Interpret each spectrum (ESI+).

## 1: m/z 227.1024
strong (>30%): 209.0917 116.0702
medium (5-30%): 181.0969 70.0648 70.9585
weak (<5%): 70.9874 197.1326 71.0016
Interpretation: Likely formula C10H14N2O4 ([M+H]+, ion C10H15N2O4+). Class: Carboxylic acids and derivatives. tR 145 s.
Annotated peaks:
m/z 70.0648 C4H8N+ (C6H7NO4 lost)
m/z 116.0702 C5H10NO2+ (C5H5NO2 lost)
m/z 181.0969 C9H13N2O2+ (CH2O2 lost)
m/z 209.0917 C10H13N2O3+ (H2O lost)

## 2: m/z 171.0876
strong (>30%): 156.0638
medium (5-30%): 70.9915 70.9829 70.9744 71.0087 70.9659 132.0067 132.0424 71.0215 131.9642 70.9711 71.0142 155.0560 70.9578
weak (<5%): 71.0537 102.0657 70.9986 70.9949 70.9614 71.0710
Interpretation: Ion formula C6H11N4O2+; adduct and structure open. tR 109 s.
Annotated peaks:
m/z 102.0657 C3H8N3O+ (C3H3NO lost)
m/z 155.0560 C5H7N4O2+ (CH4 lost)
m/z 156.0638 C5H8N4O2+•

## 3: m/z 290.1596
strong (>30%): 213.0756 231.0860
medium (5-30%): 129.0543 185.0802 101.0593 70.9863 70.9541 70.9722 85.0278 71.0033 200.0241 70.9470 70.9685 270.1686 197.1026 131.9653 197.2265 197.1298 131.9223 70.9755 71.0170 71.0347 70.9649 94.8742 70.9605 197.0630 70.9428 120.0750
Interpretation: Ion formula C13H24NO6+; adduct and structure open. tR 153 s.
Annotated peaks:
m/z 85.0278 C4H5O2+
m/z 101.0593 C5H9O2+ (C8H15NO4 lost)
m/z 129.0543 C6H9O3+ (C7H15NO3 lost)
m/z 185.0802 C9H13O4+ (C4H11NO2 lost)
m/z 213.0756 C10H13O5+ (C3H11NO lost)
m/z 231.0860 C10H15O6+ (C3H9N lost)

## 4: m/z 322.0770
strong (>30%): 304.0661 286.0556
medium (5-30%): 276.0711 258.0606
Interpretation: Likely formula C11H15NO10 ([M+H]+, ion C11H16NO10+). Class: Carboxylic acids and derivatives. tR 78 s.
Annotated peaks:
m/z 258.0606 C10H12NO7+ (CH2O2 + H2O lost)
m/z 276.0711 C10H14NO8+ (CH2O2 lost)
m/z 286.0556 C11H12NO8+ (2 H2O lost)
m/z 304.0661 C11H14NO9+ (H2O lost)

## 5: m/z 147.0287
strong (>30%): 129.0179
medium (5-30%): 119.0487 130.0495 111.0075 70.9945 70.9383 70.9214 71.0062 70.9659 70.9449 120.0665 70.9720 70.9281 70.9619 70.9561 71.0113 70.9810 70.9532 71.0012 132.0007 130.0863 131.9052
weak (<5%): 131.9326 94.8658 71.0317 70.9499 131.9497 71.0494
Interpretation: Likely formula C5H6O5 ([M+H]+, ion C5H7O5+). tR 64 s.
Annotated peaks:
m/z 111.0075 C5H3O3+ (2 H2O lost)
m/z 129.0179 C5H5O4+ (H2O lost)
Structure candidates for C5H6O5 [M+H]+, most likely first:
32% Acetonedicarboxylic acid, O=C(O)CC(=O)CC(=O)O
68% not listed

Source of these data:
Source: Homo sapiens
Mass spectrometer: LTQ Orbitrap
Time: 60 min
Method: positive ionization, DDA, LTQ Orbitrap
Treatment: bilberry (Vaccinium myrtillus) supplement
Material: urine
Project: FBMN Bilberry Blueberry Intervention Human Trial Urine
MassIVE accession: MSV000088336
